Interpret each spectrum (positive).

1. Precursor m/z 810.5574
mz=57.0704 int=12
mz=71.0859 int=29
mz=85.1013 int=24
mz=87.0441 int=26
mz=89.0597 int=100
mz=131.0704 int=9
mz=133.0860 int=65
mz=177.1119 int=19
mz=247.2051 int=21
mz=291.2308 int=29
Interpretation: Likely formula C41H76O14 ([M+NH4]+, ion C41H80NO14+). Class: Phenol ethers. RT = 6.7 min.
Annotated peaks: 291.2308 = C19H31O2+; 247.2051 = C17H27O+; 177.1119 = C8H17O4+; 133.0860 = C6H13O3+; 131.0704 = C6H11O3+; 89.0597 = C4H9O2+; 87.0441 = C4H7O2+; 85.1013 = C6H13+; 71.0859 = C5H11+; 57.0704 = C4H9+
Structure candidates for C41H76O14 [M+NH4]+, most likely first: CCCCCCCCCc1ccc(OCCOCCOCCOCCOCCOCCOCCOCCOCCOCCOCCOCCOCCO)cc1, p=0.46; CCCCCCC(C)(C)c1ccc(OCCOCCOCCOCCOCCOCCOCCOCCOCCOCCOCCOCCOCCO)cc1, p=0.07; CCC(C)CCC(CC)c1ccc(OCCOCCOCCOCCOCCOCCOCCOCCOCCOCCOCCOCCOCCO)cc1, p=0.05; CCCCCC(C)(CC)c1ccc(OCCOCCOCCOCCOCCOCCOCCOCCOCCOCCOCCOCCOCCO)cc1, p=0.04; something else, p=0.38

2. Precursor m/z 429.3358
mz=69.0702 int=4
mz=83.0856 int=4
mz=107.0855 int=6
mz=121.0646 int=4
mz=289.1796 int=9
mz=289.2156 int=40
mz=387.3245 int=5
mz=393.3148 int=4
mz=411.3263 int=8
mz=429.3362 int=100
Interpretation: The ion is C28H45O3+. RT = 7.3 min.
Annotated peaks: 429.3362 = C28H45O3+ (precursor); 411.3263 = C28H43O2+ (loss of H2O); 393.3148 = C28H41O+ (loss of 2 H2O); 387.3245 = C26H43O2+ (loss of C2H2O); 289.2156 = C19H29O2+ (loss of C9H16O); 289.1796 = C18H25O3+ (loss of C10H20); 121.0646 = C8H9O+; 107.0855 = C8H11+; 83.0856 = C6H11+; 69.0702 = C5H9+

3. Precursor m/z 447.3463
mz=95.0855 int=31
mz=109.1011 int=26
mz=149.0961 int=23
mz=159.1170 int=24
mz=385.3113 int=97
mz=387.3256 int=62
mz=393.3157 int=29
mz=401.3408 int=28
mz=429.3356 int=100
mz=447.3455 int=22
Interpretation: The ion is C28H47O4+. RT = 7.3 min.
Annotated peaks: 447.3455 = C28H47O4+ (precursor); 429.3356 = C28H45O3+ (loss of H2O); 401.3408 = C27H45O2+ (loss of CH2O2); 393.3157 = C28H41O+ (loss of 3 H2O); 387.3256 = C26H43O2+ (loss of C2H4O2); 385.3113 = C26H41O2+ (loss of C2H6O2); 159.1170 = C12H15+; 149.0961 = C10H13O+; 109.1011 = C8H13+; 95.0855 = C7H11+

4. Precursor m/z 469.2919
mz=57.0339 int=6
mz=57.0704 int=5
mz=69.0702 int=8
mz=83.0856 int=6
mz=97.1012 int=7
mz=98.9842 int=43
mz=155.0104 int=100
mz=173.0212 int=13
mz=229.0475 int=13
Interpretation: [M+H]+ of LPG O-16:1, C22H45O8P. RT = 6.7 min.
Annotated peaks: 229.0475 = C6H14O7P+; 173.0212 = C3H10O6P+; 155.0104 = C3H8O5P+; 98.9842 = H4O4P+; 97.1012 = C7H13+; 83.0856 = C6H11+; 69.0702 = C5H9+; 57.0704 = C4H9+; 57.0339 = C3H5O+

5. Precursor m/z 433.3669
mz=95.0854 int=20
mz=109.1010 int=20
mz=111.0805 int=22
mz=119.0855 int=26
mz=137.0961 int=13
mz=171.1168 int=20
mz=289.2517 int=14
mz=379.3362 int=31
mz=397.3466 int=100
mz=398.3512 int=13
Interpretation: Likely formula C28H48O3 ([M+H]+, ion C28H49O3+). Class: Steroids and steroid derivatives. RT = 7.3 min.
Annotated peaks: 397.3466 = C28H45O+ (loss of 2 H2O); 379.3362 = C28H43+ (loss of 3 H2O); 289.2517 = C20H33O+ (loss of C8H16O2); 171.1168 = C13H15+; 137.0961 = C9H13O+; 119.0855 = C9H11+; 111.0805 = C7H11O+; 109.1010 = C8H13+; 95.0854 = C7H11+

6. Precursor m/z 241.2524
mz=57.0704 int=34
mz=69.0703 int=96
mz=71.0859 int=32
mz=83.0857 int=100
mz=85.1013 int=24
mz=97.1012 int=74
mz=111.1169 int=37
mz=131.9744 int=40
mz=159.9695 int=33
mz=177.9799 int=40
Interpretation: The ion is C16H33O+. RT = 6.8 min.
Annotated peaks: 111.1169 = C8H15+ (loss of C8H18O); 97.1012 = C7H13+ (loss of C9H20O); 85.1013 = C6H13+ (loss of C10H20O); 83.0857 = C6H11+ (loss of C10H22O); 71.0859 = C5H11+ (loss of C11H22O); 69.0703 = C5H9+ (loss of C11H24O); 57.0704 = C4H9+ (loss of C12H24O)

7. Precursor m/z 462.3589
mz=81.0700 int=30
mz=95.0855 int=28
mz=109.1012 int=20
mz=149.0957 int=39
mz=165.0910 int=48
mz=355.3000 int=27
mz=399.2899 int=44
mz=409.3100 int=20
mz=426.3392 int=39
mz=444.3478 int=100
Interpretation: The ion is C28H48NO4+. RT = 6.4 min.
Annotated peaks: 444.3478 = C28H46NO3+ (loss of H2O); 409.3100 = C28H41O2+ (loss of 2 H2O + NH3); 399.2899 = C26H39O3+ (loss of C2H9NO); 355.3000 = C25H39O+ (loss of C3H9NO3); 165.0910 = C10H13O2+; 149.0957 = C10H13O+; 109.1012 = C8H13+; 95.0855 = C7H11+; 81.0700 = C6H9+

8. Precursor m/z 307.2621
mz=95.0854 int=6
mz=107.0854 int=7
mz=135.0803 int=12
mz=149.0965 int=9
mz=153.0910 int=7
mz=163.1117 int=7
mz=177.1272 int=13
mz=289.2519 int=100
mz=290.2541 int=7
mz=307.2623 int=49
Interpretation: The ion is C20H35O2+. RT = 6.9 min.
Annotated peaks: 307.2623 = C20H35O2+ (precursor); 289.2519 = C20H33O+ (loss of H2O); 177.1272 = C12H17O+ (loss of C8H18O); 163.1117 = C11H15O+ (loss of C9H20O); 153.0910 = C9H13O2+ (loss of C11H22); 149.0965 = C10H13O+ (loss of C10H22O); 135.0803 = C9H11O+ (loss of C11H24O); 107.0854 = C8H11+; 95.0854 = C7H11+

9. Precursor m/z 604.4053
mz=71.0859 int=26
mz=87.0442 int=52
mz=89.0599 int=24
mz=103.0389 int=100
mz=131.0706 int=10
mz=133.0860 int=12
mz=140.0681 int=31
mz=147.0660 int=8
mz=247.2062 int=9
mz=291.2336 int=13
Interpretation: Likely formula C31H54O10 ([M+NH4]+, ion C31H58NO10+). Class: Phenol ethers. RT = 6.8 min.
Annotated peaks: 247.2062 = C17H27O+; 147.0660 = C6H11O4+; 133.0860 = C6H13O3+; 131.0706 = C6H11O3+; 103.0389 = C4H7O3+; 89.0599 = C4H9O2+; 87.0442 = C4H7O2+; 71.0859 = C5H11+
Structure candidates for C31H54O10 [M+NH4]+, most likely first: CCCCCCCCCc1ccc(OCCOCCOCCOCCOCCOCCOCCOCC(=O)O)cc1, p=0.50; CCC(C)CCC(CC)c1ccc(OCCOCCOCCOCCOCCOCCOCCOCC(=O)O)cc1, p=0.07; something else, p=0.43

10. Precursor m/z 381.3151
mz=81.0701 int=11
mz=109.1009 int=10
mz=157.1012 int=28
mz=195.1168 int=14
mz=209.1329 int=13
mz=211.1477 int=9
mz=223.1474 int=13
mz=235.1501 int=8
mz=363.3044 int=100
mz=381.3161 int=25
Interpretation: The ion is C27H41O+. RT = 6.7 min.
Annotated peaks: 381.3161 = C27H41O+ (precursor); 363.3044 = C27H39+ (loss of H2O); 223.1474 = C17H19+ (loss of C10H22O); 211.1477 = C16H19+ (loss of C11H22O); 209.1329 = C16H17+ (loss of C11H24O); 195.1168 = C15H15+ (loss of C12H26O); 157.1012 = C12H13+; 109.1009 = C8H13+; 81.0701 = C6H9+

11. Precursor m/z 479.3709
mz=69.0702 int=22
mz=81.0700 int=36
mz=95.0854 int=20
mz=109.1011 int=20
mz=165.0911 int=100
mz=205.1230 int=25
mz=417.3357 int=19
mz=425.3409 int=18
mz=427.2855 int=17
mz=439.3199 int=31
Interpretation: Likely formula C29H50O5 ([M+H]+, ion C29H51O5+). Class: Prenol lipids. RT = 6.4 min.
Annotated peaks: 425.3409 = C29H45O2+ (loss of 3 H2O); 417.3357 = C27H45O3+ (loss of C2H6O2); 205.1230 = C13H17O2+; 165.0911 = C10H13O2+; 109.1011 = C8H13+; 95.0854 = C7H11+; 81.0700 = C6H9+; 69.0702 = C5H9+
Structure candidates for C29H50O5 [M+H]+, most likely first: Cc1c(C)c2c(c(C)c1O)CCC(C)(CCCC(C)CCCC(C)(O)CCC(O)C(C)(C)O)O2, p=0.30; Cc1c(C)c2c(c(C)c1O)CCC(C)(CCCC(CO)CCCC(CO)CCCC(C)CO)O2, p=0.12; CCC(O)C(O)CCC(C)(O)CCCC(C)CCCC1(C)CCc2c(C)c(O)c(C)c(C)c2O1, p=0.06; something else, p=0.52

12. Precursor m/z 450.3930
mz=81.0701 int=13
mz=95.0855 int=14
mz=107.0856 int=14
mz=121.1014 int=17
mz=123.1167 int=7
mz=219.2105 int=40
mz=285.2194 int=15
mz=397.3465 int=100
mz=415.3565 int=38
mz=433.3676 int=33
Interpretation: The ion is C28H52NO3+. RT = 7.5 min.
Annotated peaks: 433.3676 = C28H49O3+ (loss of NH3); 415.3565 = C28H47O2+ (loss of H2O + NH3); 397.3465 = C28H45O+ (loss of 2 H2O + NH3); 219.2105 = C16H27+; 123.1167 = C9H15+; 121.1014 = C9H13+; 107.0856 = C8H11+; 95.0855 = C7H11+; 81.0701 = C6H9+

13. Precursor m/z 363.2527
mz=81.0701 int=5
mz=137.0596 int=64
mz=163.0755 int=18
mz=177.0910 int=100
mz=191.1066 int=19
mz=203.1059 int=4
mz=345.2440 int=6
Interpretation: The ion is C22H35O4+. RT = 6.4 min.
Annotated peaks: 203.1059 = C13H15O2+ (loss of C9H20O2); 191.1066 = C12H15O2+ (loss of C10H20O2); 177.0910 = C11H13O2+ (loss of C11H22O2); 163.0755 = C10H11O2+; 137.0596 = C8H9O2+; 81.0701 = C6H9+

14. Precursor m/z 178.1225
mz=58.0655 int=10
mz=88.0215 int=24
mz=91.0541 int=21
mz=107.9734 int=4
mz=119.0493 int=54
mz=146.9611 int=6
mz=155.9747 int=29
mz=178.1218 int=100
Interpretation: The ion is C11H16NO+. RT = 7.2 min.
Annotated peaks: 178.1218 = C11H16NO+ (precursor); 119.0493 = C8H7O+ (loss of C3H9N); 91.0541 = C7H7+ (loss of C4H9NO); 58.0655 = C3H8N+ (loss of C8H8O)
Structure candidates for C11H16NO [M]+, most likely first: trimethyl(phenacyl)azanium, C[N+](C)(C)CC(=O)c1ccccc1, p=0.23; (3-formylphenyl)methyl-trimethylazanium, C[N+](C)(C)Cc1cccc(C=O)c1, p=0.18; (2-formylphenyl)methyl-trimethylazanium, C[N+](C)(C)Cc1ccccc1C=O, p=0.17; (4-formylphenyl)methyl-trimethylazanium, C[N+](C)(C)Cc1ccc(C=O)cc1, p=0.04; something else, p=0.38

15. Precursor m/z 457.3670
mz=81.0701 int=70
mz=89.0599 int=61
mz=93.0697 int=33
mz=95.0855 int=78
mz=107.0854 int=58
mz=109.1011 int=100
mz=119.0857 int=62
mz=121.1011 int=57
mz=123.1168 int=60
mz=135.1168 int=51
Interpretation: The ion is C30H49O3+. RT = 6.7 min.
Annotated peaks: 135.1168 = C10H15+; 123.1168 = C9H15+; 121.1011 = C9H13+; 119.0857 = C9H11+; 109.1011 = C8H13+; 107.0854 = C8H11+; 95.0855 = C7H11+; 93.0697 = C7H9+; 81.0701 = C6H9+

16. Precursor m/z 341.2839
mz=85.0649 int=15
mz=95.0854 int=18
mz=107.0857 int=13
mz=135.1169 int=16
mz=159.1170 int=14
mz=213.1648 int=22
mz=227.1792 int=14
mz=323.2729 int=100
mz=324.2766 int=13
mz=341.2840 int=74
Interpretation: The ion is C24H37O+. Class: Steroids and steroid derivatives. RT = 6.7 min.
Annotated peaks: 341.2840 = C24H37O+ (precursor); 323.2729 = C24H35+ (loss of H2O); 227.1792 = C17H23+ (loss of C7H14O); 159.1170 = C12H15+ (loss of C12H22O); 135.1169 = C10H15+; 107.0857 = C8H11+; 95.0854 = C7H11+; 85.0649 = C5H9O+

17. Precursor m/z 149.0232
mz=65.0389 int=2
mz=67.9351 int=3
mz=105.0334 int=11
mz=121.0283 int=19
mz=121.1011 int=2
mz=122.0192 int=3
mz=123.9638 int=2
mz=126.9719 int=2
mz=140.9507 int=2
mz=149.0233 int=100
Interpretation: The ion is C8H5O3+. RT = 6.6 min.
Annotated peaks: 149.0233 = C8H5O3+ (precursor); 121.0283 = C7H5O2+ (loss of CO); 105.0334 = C7H5O+ (loss of CO2); 65.0389 = C5H5+ (loss of C3O3)

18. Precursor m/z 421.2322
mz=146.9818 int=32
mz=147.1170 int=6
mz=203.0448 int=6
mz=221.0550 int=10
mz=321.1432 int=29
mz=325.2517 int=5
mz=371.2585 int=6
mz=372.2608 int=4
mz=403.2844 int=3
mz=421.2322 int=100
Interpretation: Likely formula C18H39O7P ([M+Na]+, ion C18H39NaO7P+). Class: Organic phosphoric acids and derivatives. RT = 6.4 min.
Annotated peaks: 421.2322 = C18H39NaO7P+ (precursor); 321.1432 = C12H27NaO6P+ (loss of C6H12O); 221.0550 = C6H15NaO5P+; 203.0448 = C6H13NaO4P+; 147.1170 = C11H15+; 146.9818 = C2H5NaO4P+
Structure candidates for C18H39O7P [M+Na]+, most likely first: Tri(butoxyethyl)phosphate, CCCCOCCOP(=O)(OCCOCCCC)OCCOCCCC, p=0.16; something else, p=0.84

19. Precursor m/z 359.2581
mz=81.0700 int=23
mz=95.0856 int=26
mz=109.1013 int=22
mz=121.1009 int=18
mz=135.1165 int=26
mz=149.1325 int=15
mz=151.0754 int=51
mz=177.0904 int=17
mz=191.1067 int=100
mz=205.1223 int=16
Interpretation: The ion is C23H35O3+. RT = 6.7 min.
Annotated peaks: 205.1223 = C13H17O2+ (loss of C10H18O); 191.1067 = C12H15O2+ (loss of C11H20O); 177.0904 = C11H13O2+ (loss of C12H22O); 151.0754 = C9H11O2+; 149.1325 = C11H17+; 135.1165 = C10H15+; 121.1009 = C9H13+; 109.1013 = C8H13+; 95.0856 = C7H11+; 81.0700 = C6H9+

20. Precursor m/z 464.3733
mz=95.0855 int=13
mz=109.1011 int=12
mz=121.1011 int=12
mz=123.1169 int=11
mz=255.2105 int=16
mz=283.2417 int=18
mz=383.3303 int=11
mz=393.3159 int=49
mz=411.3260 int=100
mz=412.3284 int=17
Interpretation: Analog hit: ChenoDeoxyCholic acid | CC(CCC(=O)O)C1CCC2C3C(O)CC4CC(O)CCC4(C)C3CCC12C | [M+NH4]+ | delta +54.0470 | +C4H6. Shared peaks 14, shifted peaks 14. Ion C28H50NO4+, neutral C28H46O4. The link is tentative. RT = 6.8 min.
Annotated peaks: 411.3260 = C28H43O2+ (loss of 2 H2O + NH3); 393.3159 = C28H41O+ (loss of H9NO3); 255.2105 = C19H27+; 123.1169 = C9H15+; 121.1011 = C9H13+; 109.1011 = C8H13+; 95.0855 = C7H11+

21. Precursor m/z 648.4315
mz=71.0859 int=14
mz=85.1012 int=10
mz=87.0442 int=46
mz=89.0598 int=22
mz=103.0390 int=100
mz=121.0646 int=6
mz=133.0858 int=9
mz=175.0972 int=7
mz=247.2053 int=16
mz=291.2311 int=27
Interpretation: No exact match. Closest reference: Nonoxynol-9, CCCCCCCCCc1ccc(OCCOCCOCCOCCOCCOCCOCCOCCOCCO)cc1 ([M+NH4]+ 634.4525), shifted by +13.9793 (+O -H2). (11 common, 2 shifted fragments) Likely C33H58O11, observed as [M+NH4]+. The link is tentative. RT = 6.8 min.
Annotated peaks: 291.2311 = C19H31O2+; 247.2053 = C17H27O+; 175.0972 = C8H15O4+; 133.0858 = C6H13O3+; 121.0646 = C8H9O+; 103.0390 = C4H7O3+; 89.0598 = C4H9O2+; 87.0442 = C4H7O2+; 85.1012 = C6H13+; 71.0859 = C5H11+

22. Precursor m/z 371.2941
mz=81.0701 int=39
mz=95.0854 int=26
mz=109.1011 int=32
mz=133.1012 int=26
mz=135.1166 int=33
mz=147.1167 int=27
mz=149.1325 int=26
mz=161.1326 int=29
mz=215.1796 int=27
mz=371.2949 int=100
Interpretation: The ion is C25H39O2+. RT = 6.6 min.
Annotated peaks: 371.2949 = C25H39O2+ (precursor); 215.1796 = C16H23+ (loss of C9H16O2); 161.1326 = C12H17+; 149.1325 = C11H17+; 147.1167 = C11H15+; 135.1166 = C10H15+; 133.1012 = C10H13+; 109.1011 = C8H13+; 95.0854 = C7H11+; 81.0701 = C6H9+

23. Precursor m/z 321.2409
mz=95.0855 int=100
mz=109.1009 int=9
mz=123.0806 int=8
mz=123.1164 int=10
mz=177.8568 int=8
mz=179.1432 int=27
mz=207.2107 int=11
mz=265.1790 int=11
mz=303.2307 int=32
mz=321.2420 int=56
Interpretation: The ion is C20H33O3+. RT = 7.2 min.
Annotated peaks: 321.2420 = C20H33O3+ (precursor); 303.2307 = C20H31O2+ (loss of H2O); 265.1790 = C16H25O3+ (loss of C4H8); 207.2107 = C15H27+ (loss of C5H6O3); 179.1432 = C12H19O+ (loss of C8H14O2); 123.1164 = C9H15+ (loss of C11H18O3); 123.0806 = C8H11O+ (loss of C12H22O2); 109.1009 = C8H13+; 95.0855 = C7H11+

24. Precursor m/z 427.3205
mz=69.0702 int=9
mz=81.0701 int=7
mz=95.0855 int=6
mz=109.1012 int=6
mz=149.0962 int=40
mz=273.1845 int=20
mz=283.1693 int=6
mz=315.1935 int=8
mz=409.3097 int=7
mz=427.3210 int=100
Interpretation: Tentative composition C28H43O3+. RT = 6.7 min.
Annotated peaks: 427.3210 = C28H43O3+ (precursor); 409.3097 = C28H41O2+ (loss of H2O); 283.1693 = C19H23O2+ (loss of C9H20O); 273.1845 = C18H25O2+ (loss of C10H18O); 149.0962 = C10H13O+; 109.1012 = C8H13+; 95.0855 = C7H11+; 81.0701 = C6H9+; 69.0702 = C5H9+

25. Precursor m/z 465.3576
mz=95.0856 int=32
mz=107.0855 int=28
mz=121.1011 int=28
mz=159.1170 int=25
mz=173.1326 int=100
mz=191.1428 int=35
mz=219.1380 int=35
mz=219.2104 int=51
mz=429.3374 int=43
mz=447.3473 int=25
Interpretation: The ion is C28H49O5+. RT = 6.4 min.
Annotated peaks: 447.3473 = C28H47O4+ (loss of H2O); 429.3374 = C28H45O3+ (loss of 2 H2O); 219.2104 = C16H27+; 219.1380 = C14H19O2+; 191.1428 = C13H19O+; 173.1326 = C13H17+; 159.1170 = C12H15+; 121.1011 = C9H13+; 107.0855 = C8H11+; 95.0856 = C7H11+

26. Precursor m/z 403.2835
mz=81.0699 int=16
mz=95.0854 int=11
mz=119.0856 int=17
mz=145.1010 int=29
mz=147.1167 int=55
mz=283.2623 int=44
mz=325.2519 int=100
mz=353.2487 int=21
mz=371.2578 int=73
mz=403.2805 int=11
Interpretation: Likely formula C25H38O4 ([M+H]+, ion C25H39O4+). Class: Steroids and steroid derivatives. RT = 6.4 min.
Annotated peaks: 403.2805 = C25H39O4+ (precursor); 371.2578 = C24H35O3+ (loss of CH4O); 353.2487 = C24H33O2+ (loss of CH6O2); 325.2519 = C23H33O+ (loss of C2H6O3); 283.2623 = C18H35O2+ (loss of C7H4O2); 147.1167 = C11H15+; 145.1010 = C11H13+; 119.0856 = C9H11+; 95.0854 = C7H11+; 81.0699 = C6H9+
Structure candidates for C25H38O4 [M+H]+, most likely first: COC(=O)CCC(C)C1CCC2C3CCC4CC(=O)CCC4(C)C3CC(=O)C12C, p=0.40; COC(=O)CCC(C)C1CCC2C3C(=O)CC4CCCCC4(C)C3CC(=O)C12C, p=0.04; 5beta-Cholanic acid 3,7-dione methyl ester, COC(=O)CCC(C)C1CCC2C3C(=O)CC4CC(=O)CCC4(C)C3CCC12C, p=0.03; something else, p=0.53

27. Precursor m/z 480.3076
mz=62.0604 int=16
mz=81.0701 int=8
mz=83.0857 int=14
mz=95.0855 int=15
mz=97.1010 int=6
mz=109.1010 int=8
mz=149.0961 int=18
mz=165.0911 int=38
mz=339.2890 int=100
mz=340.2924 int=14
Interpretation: Level 3: LPE 18:1 | C23H46NO7P | [M+H]+. RT = 6.3 min.
Annotated peaks: 339.2890 = C21H39O3+ (loss of C2H8NO4P); 165.0911 = C10H13O2+; 149.0961 = C10H13O+; 109.1010 = C8H13+; 97.1010 = C7H13+; 95.0855 = C7H11+; 83.0857 = C6H11+; 81.0701 = C6H9+; 62.0604 = C2H8NO+

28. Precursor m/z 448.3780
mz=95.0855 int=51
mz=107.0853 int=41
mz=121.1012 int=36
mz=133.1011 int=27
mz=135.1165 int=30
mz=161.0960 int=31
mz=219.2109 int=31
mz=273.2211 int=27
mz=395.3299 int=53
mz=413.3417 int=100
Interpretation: The ion is C28H50NO3+. RT = 7.4 min.
Annotated peaks: 413.3417 = C28H45O2+ (loss of H2O + NH3); 395.3299 = C28H43O+ (loss of 2 H2O + NH3); 273.2211 = C19H29O+ (loss of C9H21NO2); 219.2109 = C16H27+; 161.0960 = C11H13O+; 135.1165 = C10H15+; 133.1011 = C10H13+; 121.1012 = C9H13+; 107.0853 = C8H11+; 95.0855 = C7H11+

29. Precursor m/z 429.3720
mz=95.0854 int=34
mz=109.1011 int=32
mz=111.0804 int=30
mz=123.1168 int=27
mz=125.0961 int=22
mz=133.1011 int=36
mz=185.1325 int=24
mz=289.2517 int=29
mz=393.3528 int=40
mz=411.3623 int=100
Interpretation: Likely formula C29H48O2 ([M+H]+, ion C29H49O2+). Class: Steroids and steroid derivatives. RT = 7.6 min.
Annotated peaks: 411.3623 = C29H47O+ (loss of H2O); 393.3528 = C29H45+ (loss of 2 H2O); 289.2517 = C20H33O+ (loss of C9H16O); 185.1325 = C14H17+; 133.1011 = C10H13+; 125.0961 = C8H13O+; 123.1168 = C9H15+; 111.0804 = C7H11O+; 109.1011 = C8H13+; 95.0854 = C7H11+

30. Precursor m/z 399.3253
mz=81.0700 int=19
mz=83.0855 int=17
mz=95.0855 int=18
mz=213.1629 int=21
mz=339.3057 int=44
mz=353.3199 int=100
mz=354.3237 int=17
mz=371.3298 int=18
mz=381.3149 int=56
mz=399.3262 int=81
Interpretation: The ion is C27H43O2+. RT = 7.0 min.
Annotated peaks: 399.3262 = C27H43O2+ (precursor); 381.3149 = C27H41O+ (loss of H2O); 371.3298 = C26H43O+ (loss of CO); 353.3199 = C26H41+ (loss of CH2O2); 339.3057 = C25H39+ (loss of C2H4O2); 213.1629 = C16H21+ (loss of C11H22O2); 95.0855 = C7H11+; 83.0855 = C6H11+; 81.0700 = C6H9+

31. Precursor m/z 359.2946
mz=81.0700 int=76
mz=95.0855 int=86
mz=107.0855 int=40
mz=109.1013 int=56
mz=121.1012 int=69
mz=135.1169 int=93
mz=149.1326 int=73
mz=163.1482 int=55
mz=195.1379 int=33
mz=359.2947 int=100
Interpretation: [M+H-H2O]+ of Lithocholic acid (C24H40O3); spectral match. C(C)(CCC(=O)O)C1CCC2C3CCC4CC(O)CCC4(C)C3CCC12C. RT = 6.6 min.
Annotated peaks: 359.2947 = C24H39O2+ (precursor); 195.1379 = C12H19O2+ (loss of C12H20); 163.1482 = C12H19+ (loss of C12H20O2); 149.1326 = C11H17+; 135.1169 = C10H15+; 121.1012 = C9H13+; 109.1013 = C8H13+; 107.0855 = C8H11+; 95.0855 = C7H11+; 81.0700 = C6H9+

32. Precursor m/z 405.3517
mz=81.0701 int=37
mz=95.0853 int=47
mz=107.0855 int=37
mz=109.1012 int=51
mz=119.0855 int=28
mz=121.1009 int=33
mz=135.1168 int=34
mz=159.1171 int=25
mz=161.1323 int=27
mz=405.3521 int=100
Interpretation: The ion is C30H45+. RT = 7.1 min.
Annotated peaks: 405.3521 = C30H45+ (precursor); 161.1323 = C12H17+; 159.1171 = C12H15+; 135.1168 = C10H15+; 121.1009 = C9H13+; 119.0855 = C9H11+; 109.1012 = C8H13+; 107.0855 = C8H11+; 95.0853 = C7H11+; 81.0701 = C6H9+
Structure candidates for C30H48O2 [M+H-2H2O]+, most likely first: Ganodermadiol, CC(=CCCC(C)C1CCC2(C)C3=CCC4C(C)(CCC(O)C4(C)C)C3=CCC12C)CO, p=0.11; something else, p=0.89

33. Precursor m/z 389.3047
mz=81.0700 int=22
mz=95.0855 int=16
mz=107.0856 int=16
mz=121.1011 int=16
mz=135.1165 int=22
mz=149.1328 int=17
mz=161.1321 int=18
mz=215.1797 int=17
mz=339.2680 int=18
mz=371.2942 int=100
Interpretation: The ion is C25H41O3+. Class: Steroids and steroid derivatives. RT = 6.6 min.
Annotated peaks: 371.2942 = C25H39O2+ (loss of H2O); 339.2680 = C24H35O+ (loss of CH6O2); 215.1797 = C16H23+ (loss of C9H18O3); 161.1321 = C12H17+; 149.1328 = C11H17+; 135.1165 = C10H15+; 121.1011 = C9H13+; 107.0856 = C8H11+; 95.0855 = C7H11+; 81.0700 = C6H9+
Structure candidates for C25H42O4 [M+H-H2O]+, most likely first: Methyl Deoxycholate, COC(=O)CCC(C)C1CCC2C3CCC4CC(O)CCC4(C)C3CC(O)C12C, p=0.23; COC1CCC2(C)C(CCC3C2CC(O)C2(C)C(C(C)CCC(=O)O)CCC32)C1, p=0.03; something else, p=0.74

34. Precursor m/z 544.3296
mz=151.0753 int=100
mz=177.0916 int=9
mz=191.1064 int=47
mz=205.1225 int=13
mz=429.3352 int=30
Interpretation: Likely formula C28H46O7S ([M+NH4]+, ion C28H50NO7S+). Class: Prenol lipids. RT = 7.1 min.
Annotated peaks: 205.1225 = C13H17O2+; 191.1064 = C12H15O2+; 177.0916 = C11H13O2+; 151.0753 = C9H11O2+
Structure candidates for C28H46O7S [M+NH4]+, most likely first: Cc1c(OS(=O)(=O)O)cc2c(c1C)OC(C)(CCCC(C)CCCC(C)CCCC(C)C(=O)O)CC2 (in silico), p=0.20; Cc1c(OS(=O)(=O)O)cc2c(c1C)OC(C)(CCCCC(C)CCC(C)CCCC(C)C(=O)O)CC2, p=0.03; something else, p=0.77

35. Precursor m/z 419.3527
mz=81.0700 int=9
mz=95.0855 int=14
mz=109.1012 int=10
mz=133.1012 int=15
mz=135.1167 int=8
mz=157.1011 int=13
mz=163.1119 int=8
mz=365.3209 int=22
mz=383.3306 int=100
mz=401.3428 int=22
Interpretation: Likely formula C27H46O3 ([M+H]+, ion C27H47O3+). Class: Steroids and steroid derivatives. RT = 7.0 min.
Annotated peaks: 401.3428 = C27H45O2+ (loss of H2O); 383.3306 = C27H43O+ (loss of 2 H2O); 365.3209 = C27H41+ (loss of 3 H2O); 163.1119 = C11H15O+; 157.1011 = C12H13+; 135.1167 = C10H15+; 133.1012 = C10H13+; 109.1012 = C8H13+; 95.0855 = C7H11+; 81.0700 = C6H9+

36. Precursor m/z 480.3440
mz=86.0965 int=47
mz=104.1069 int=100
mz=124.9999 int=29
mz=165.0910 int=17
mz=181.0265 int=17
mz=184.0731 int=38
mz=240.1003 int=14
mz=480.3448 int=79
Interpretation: The ion is C24H51NO6P+. Class: Glycerophospholipids. RT = 6.5 min.
Annotated peaks: 480.3448 = C24H51NO6P+ (precursor); 240.1003 = C8H19NO5P+; 184.0731 = C5H15NO4P+; 181.0265 = C5H10O5P+; 165.0910 = C10H13O2+; 124.9999 = C2H6O4P+; 104.1069 = C5H14NO+; 86.0965 = C5H12N+

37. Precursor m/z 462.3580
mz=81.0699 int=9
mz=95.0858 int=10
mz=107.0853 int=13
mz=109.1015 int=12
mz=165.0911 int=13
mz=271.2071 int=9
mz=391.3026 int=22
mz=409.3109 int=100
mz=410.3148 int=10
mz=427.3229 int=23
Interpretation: Likely formula C28H44O4 ([M+NH4]+, ion C28H48NO4+). RT = 6.9 min.
Annotated peaks: 409.3109 = C28H41O2+ (loss of 2 H2O + NH3); 165.0911 = C10H13O2+; 109.1015 = C8H13+; 107.0853 = C8H11+; 95.0858 = C7H11+; 81.0699 = C6H9+
Structure candidates for C28H44O4 [M+NH4]+, most likely first: CC(CCCC(C)C1CCC2C3C(=O)C=C4CC(O)CCC4(C)C3CCC12C)CC(=O)O, p=0.13; something else, p=0.87

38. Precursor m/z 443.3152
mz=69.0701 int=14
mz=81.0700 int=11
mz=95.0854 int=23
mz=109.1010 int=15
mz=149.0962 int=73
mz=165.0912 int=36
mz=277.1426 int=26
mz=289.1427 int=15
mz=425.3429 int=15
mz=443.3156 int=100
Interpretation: The ion is C28H43O4+. RT = 6.6 min.
Annotated peaks: 443.3156 = C28H43O4+ (precursor); 289.1427 = C17H21O4+ (loss of C11H22); 277.1426 = C16H21O4+ (loss of C12H22); 165.0912 = C10H13O2+; 149.0962 = C10H13O+; 109.1010 = C8H13+; 95.0854 = C7H11+; 81.0700 = C6H9+; 69.0701 = C5H9+

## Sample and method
Species: Rattus norvegicus
Acquired on: maXis
Study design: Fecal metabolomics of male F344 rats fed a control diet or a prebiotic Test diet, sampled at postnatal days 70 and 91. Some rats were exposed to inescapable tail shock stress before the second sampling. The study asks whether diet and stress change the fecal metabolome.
Material: feces
Method: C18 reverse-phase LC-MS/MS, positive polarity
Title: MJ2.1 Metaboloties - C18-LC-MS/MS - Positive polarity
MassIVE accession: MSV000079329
